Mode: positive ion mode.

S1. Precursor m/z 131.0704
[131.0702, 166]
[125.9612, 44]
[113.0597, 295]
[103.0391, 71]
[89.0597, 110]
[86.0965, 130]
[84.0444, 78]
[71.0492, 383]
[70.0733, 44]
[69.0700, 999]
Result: Mevalolactone, C6H10O3, [M+H]+, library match (level 2). SMILES CC1(O)CCOC(=O)C1. (Organoheterocyclic compounds > Lactones). RT 37 s.
Peaks:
  131.0702 C6H11O3+ (precursor)
  113.0597 C6H9O2+ (loss of H2O)
  103.0391 C4H7O3+ (loss of C2H4)
  89.0597 C4H9O2+ (loss of C2H2O)
  71.0492 C4H7O+ (loss of C2H4O2)
  69.0700 C5H9+ (loss of CH2O3)

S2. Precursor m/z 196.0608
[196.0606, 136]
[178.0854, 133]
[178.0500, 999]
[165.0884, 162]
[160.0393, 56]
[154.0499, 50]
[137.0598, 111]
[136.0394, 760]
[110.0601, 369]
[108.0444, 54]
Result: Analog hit: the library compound | CC(CO)Nc1c(O)cccc1C(=O)O | [M+H]+ | delta -16.0313 | -CH4. Formula C9H9NO4, [M+H]+. The formula is firmer than the structure. RT 80 s.
Peaks:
  196.0606 C9H10NO4+ (precursor)
  178.0500 C9H8NO3+ (loss of H2O)
  160.0393 C9H6NO2+ (loss of 2 H2O)
  154.0499 C7H8NO3+ (loss of C2H2O)
  136.0394 C7H6NO2+ (loss of C2H4O2)
  110.0601 C6H8NO+ (loss of C3H2O3)
  108.0444 C6H6NO+ (loss of C3H4O3)

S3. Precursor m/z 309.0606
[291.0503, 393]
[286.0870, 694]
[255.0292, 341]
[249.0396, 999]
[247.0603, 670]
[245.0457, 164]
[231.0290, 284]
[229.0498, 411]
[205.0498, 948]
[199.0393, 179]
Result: Composition C14H13O8+; not identified further. Confidence 1.00. RT 151 s.
Peaks:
  291.0503 C14H11O7+ (loss of H2O)
  249.0396 C12H9O6+ (loss of C2H4O2)
  247.0603 C13H11O5+ (loss of CH2O3)
  231.0290 C12H7O5+ (loss of C2H6O3)
  229.0498 C13H9O4+ (loss of CH4O4)
  205.0498 C11H9O4+
  199.0393 C12H7O3+

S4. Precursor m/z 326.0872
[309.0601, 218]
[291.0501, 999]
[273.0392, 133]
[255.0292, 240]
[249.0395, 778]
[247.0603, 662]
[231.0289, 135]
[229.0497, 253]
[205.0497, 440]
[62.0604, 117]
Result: Composition C14H16NO8+; not identified further. Confidence 1.00. RT 155 s.
Peaks:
  309.0601 C14H13O8+ (loss of NH3)
  291.0501 C14H11O7+ (loss of H2O + NH3)
  273.0392 C14H9O6+ (loss of 2 H2O + NH3)
  249.0395 C12H9O6+ (loss of C2H7NO2)
  247.0603 C13H11O5+ (loss of CH5NO3)
  231.0289 C12H7O5+ (loss of C2H9NO3)
  229.0497 C13H9O4+ (loss of CH7NO4)
  205.0497 C11H9O4+

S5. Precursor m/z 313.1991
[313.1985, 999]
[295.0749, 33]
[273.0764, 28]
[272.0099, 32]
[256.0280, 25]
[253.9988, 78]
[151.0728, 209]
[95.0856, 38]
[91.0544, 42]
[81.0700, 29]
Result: C15H30NaO5+; most likely C15H30O5 as [M+Na]+. No structure assigned. Another ion of the same compound would help confirm this. Confidence 0.91. RT 202 s.
Peaks:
  313.1985 C15H30NaO5+ (precursor)
  151.0728 C7H12NaO2+
  95.0856 C7H11+
  91.0544 C7H7+
  81.0700 C6H9+

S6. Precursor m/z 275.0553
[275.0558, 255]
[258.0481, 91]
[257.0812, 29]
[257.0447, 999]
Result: Tentative composition C14H11O6+. Confidence 0.67. RT 223 s.
Peaks:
  275.0558 C14H11O6+ (precursor)
  257.0447 C14H9O5+ (loss of H2O)

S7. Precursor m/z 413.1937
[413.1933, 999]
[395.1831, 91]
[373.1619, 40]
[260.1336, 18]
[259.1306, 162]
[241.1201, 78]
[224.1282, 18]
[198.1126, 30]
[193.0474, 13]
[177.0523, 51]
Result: C22H30NaO6+; most likely C22H30O6 as [M+Na]+. No structure assigned. Confidence 0.98. RT 252 s.
Peaks:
  413.1933 C22H30NaO6+ (precursor)
  395.1831 C22H28NaO5+ (loss of H2O)
  373.1619 C19H26NaO6+ (loss of C3H4)
  259.1306 C14H20NaO3+
  241.1201 C14H18NaO2+
  193.0474 C8H10NaO4+
  177.0523 C8H10NaO3+

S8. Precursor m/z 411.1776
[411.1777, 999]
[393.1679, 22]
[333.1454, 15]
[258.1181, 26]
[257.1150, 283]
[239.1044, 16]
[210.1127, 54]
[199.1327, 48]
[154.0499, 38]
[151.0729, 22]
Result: C22H28NaO6+; most likely C22H28O6 as [M+Na]+. No structure assigned. Confidence 0.94. RT 259 s.
Peaks:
  411.1777 C22H28NaO6+ (precursor)
  393.1679 C22H26NaO5+ (loss of H2O)
  333.1454 C20H22NaO3+ (loss of C2H6O3)
  257.1150 C14H18NaO3+
  239.1044 C14H16NaO2+
  199.1327 C11H19O3+
  151.0729 C7H12NaO2+

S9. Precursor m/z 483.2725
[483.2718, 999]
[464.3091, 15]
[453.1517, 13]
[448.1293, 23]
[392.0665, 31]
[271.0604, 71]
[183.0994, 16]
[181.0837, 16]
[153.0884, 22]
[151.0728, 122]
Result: Composition C27H40NaO6+; not identified further. Another ion of the same compound would help confirm this. Confidence 0.95. RT 261 s.
Peaks:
  483.2718 C27H40NaO6+ (precursor)
  183.0994 C8H16NaO3+
  181.0837 C8H14NaO3+
  153.0884 C7H14NaO2+
  151.0728 C7H12NaO2+

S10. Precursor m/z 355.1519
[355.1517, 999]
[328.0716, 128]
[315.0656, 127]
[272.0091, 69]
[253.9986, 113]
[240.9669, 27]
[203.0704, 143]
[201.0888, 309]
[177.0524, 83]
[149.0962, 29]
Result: C19H24NaO5+; most likely C19H24O5 as [M+Na]+. No structure assigned. Confidence 0.93. RT 264 s.
Peaks:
  355.1517 C19H24NaO5+ (precursor)
  203.0704 C12H11O3+
  201.0888 C11H14NaO2+
  177.0524 C8H10NaO3+
  149.0962 C10H13O+

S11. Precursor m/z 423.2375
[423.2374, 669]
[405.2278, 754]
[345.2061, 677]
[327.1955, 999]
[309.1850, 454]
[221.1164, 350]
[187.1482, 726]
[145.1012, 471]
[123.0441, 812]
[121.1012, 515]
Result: C23H35O7+; most likely C23H34O7 as [M+H]+. No structure assigned. Confidence 0.91. RT 270 s.
Peaks:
  423.2374 C23H35O7+ (precursor)
  405.2278 C23H33O6+ (loss of H2O)
  345.2061 C21H29O4+ (loss of C2H6O3)
  327.1955 C21H27O3+ (loss of C2H8O4)
  309.1850 C21H25O2+
  221.1164 C13H17O3+
  187.1482 C14H19+
  145.1012 C11H13+
  123.0441 C7H7O2+
  121.1012 C9H13+

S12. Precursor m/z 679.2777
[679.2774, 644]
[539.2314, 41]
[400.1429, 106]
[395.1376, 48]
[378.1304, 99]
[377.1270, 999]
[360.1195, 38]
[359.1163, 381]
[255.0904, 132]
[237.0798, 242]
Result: No confident match or formula. RT 271 s.

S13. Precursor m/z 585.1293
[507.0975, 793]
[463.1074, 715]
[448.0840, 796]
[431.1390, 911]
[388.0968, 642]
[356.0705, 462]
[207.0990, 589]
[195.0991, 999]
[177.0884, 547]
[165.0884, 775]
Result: Best formula C24H18F2N8O8 as [M+H]+; not identified further. RT 283 s.
Peaks:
  507.0975 C22H13F2N8O5+ (loss of C2H6O3)
  177.0884 C7H9N6+
  165.0884 C6H9N6+

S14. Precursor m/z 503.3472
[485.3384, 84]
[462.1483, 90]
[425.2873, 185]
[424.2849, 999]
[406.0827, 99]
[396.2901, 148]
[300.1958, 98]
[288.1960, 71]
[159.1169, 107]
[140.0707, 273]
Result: Composition C29H47N2O5+; not identified further. Confidence 0.94. RT 289 s.
Peaks:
  485.3384 C29H45N2O4+ (loss of H2O)
  424.2849 C27H38NO3+ (loss of C2H9NO2)
  396.2901 C26H38NO2+
  300.1958 C19H26NO2+
  288.1960 C18H26NO2+
  159.1169 C12H15+
  140.0707 C7H10NO2+

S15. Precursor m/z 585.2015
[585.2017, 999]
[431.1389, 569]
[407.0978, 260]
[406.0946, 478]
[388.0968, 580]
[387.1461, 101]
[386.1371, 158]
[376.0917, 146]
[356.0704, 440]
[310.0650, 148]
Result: Level 4: C26H27F2N8O6+. RT 291 s.

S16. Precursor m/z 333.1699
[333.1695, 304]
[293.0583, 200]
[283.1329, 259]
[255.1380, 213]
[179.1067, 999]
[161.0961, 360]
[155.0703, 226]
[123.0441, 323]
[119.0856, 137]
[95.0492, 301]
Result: Composition C19H25O5+; not identified further. Confidence 0.99. RT 292 s.
Peaks:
  333.1695 C19H25O5+ (precursor)
  283.1329 C18H19O3+ (loss of CH6O2)
  255.1380 C17H19O2+ (loss of C2H6O3)
  179.1067 C11H15O2+
  161.0961 C11H13O+
  155.0703 C8H11O3+
  123.0441 C7H7O2+
  119.0856 C9H11+
  95.0492 C6H7O+

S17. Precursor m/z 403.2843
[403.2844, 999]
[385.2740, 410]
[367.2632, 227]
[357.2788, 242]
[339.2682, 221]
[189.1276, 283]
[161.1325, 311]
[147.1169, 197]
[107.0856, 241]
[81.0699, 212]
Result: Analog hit: Methyl Deoxycholate | COC(=O)CCC(C)C1CCC2C3CCC4CC(O)CCC4(C)C3CC(O)C12C | [M+H-H2O]+ | delta +13.9793 | +O -H2. That gives C25H39O4+. The scaffold is a hypothesis. RT 313 s.
Peaks:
  403.2844 C25H39O4+ (precursor)
  385.2740 C25H37O3+ (loss of H2O)
  357.2788 C24H37O2+ (loss of CH2O2)
  339.2682 C24H35O+ (loss of CH2O2 + H2O)
  189.1276 C13H17O+
  161.1325 C12H17+
  147.1169 C11H15+
  107.0856 C8H11+
  81.0699 C6H9+

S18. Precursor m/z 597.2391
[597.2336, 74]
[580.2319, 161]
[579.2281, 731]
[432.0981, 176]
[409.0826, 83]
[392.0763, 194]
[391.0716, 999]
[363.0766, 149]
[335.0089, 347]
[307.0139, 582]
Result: Formula only (level 4): C28H30F2N8O5, [M+H]+. RT 314 s.
Peaks:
  597.2336 C28H31F2N8O5+ (precursor)
  579.2281 C28H29F2N8O4+ (loss of H2O)
  409.0826 C14H11F2N8O5+

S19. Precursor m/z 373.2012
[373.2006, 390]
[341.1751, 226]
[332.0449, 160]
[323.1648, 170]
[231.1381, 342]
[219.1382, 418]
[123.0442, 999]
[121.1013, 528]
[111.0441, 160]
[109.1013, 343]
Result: Composition C22H29O5+; not identified further. Class: Prenol lipids. Confidence 1.00. RT 320 s.
Peaks:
  373.2006 C22H29O5+ (precursor)
  341.1751 C21H25O4+ (loss of CH4O)
  323.1648 C21H23O3+ (loss of CH6O2)
  231.1381 C15H19O2+
  219.1382 C14H19O2+
  123.0442 C7H7O2+
  121.1013 C9H13+
  111.0441 C6H7O2+
  109.1013 C8H13+

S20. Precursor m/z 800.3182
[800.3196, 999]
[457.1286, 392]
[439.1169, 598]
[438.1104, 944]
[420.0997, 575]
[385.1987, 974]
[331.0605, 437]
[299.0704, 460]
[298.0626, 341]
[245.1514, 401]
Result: No annotation. RT 324 s.

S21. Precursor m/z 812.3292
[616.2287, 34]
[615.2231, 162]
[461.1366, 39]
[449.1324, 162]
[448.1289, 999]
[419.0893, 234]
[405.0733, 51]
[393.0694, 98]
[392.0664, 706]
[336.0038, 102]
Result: Unknown. RT 395 s.

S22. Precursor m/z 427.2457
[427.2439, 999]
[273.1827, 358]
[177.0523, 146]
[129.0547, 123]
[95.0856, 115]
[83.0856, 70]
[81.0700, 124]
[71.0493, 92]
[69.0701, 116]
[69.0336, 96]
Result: C24H36NaO5+; most likely C24H36O5 as [M+Na]+. No structure assigned. Confidence 0.94. RT 407 s.
Peaks:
  427.2439 C24H36NaO5+ (precursor)
  273.1827 C16H26NaO2+
  177.0523 C8H10NaO3+
  129.0547 C6H9O3+
  95.0856 C7H11+
  83.0856 C6H11+
  81.0700 C6H9+
  71.0493 C4H7O+
  69.0701 C5H9+
  69.0336 C4H5O+

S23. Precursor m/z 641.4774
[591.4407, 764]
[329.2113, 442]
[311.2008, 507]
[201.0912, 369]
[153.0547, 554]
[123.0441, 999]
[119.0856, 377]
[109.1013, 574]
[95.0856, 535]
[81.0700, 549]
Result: Tentative composition C40H65O6+. Confidence 0.81. RT 587 s.
Structure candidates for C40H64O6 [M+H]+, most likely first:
  11% CCCCCC=CCC=CCCCCCCCC(=O)OCC(C)CCCC(C)C1=CCC2(C)OC3=C(CC12)C(=O)C(OC)CC3O (in silico)
  89% something else
Peaks:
  591.4407 C39H59O4+ (loss of CH6O2)
  329.2113 C21H29O3+
  311.2008 C21H27O2+
  201.0912 C13H13O2+
  153.0547 C8H9O3+
  123.0441 C7H7O2+
  119.0856 C9H11+
  109.1013 C8H13+
  95.0856 C7H11+
  81.0700 C6H9+

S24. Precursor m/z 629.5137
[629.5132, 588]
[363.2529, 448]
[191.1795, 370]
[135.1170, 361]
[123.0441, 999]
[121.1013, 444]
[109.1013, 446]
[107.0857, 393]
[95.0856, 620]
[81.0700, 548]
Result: Composition C40H69O5+; not identified further. Confidence 0.93. RT 705 s.
Peaks:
  629.5132 C40H69O5+ (precursor)
  363.2529 C22H35O4+
  191.1795 C14H23+
  135.1170 C10H15+
  123.0441 C7H7O2+
  121.1013 C9H13+
  109.1013 C8H13+
  107.0857 C8H11+
  95.0856 C7H11+
  81.0700 C6H9+

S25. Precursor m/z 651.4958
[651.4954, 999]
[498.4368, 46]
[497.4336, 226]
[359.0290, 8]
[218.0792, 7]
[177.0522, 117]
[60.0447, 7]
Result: Composition C40H68NaO5+; not identified further. Another ion of the same compound would help confirm this. Confidence 0.91. RT 705 s.
Peaks:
  651.4954 C40H68NaO5+ (precursor)
  497.4336 C32H58NaO2+
  177.0522 C8H10NaO3+

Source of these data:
Source: Alternaria
Acquired on: Q Exactive
Extract: ethyl acetate
Material: fungal culture extract
Method: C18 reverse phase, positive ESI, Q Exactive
Time: 3 weeks
Study: Chemical and Genetic Fungal Diversity
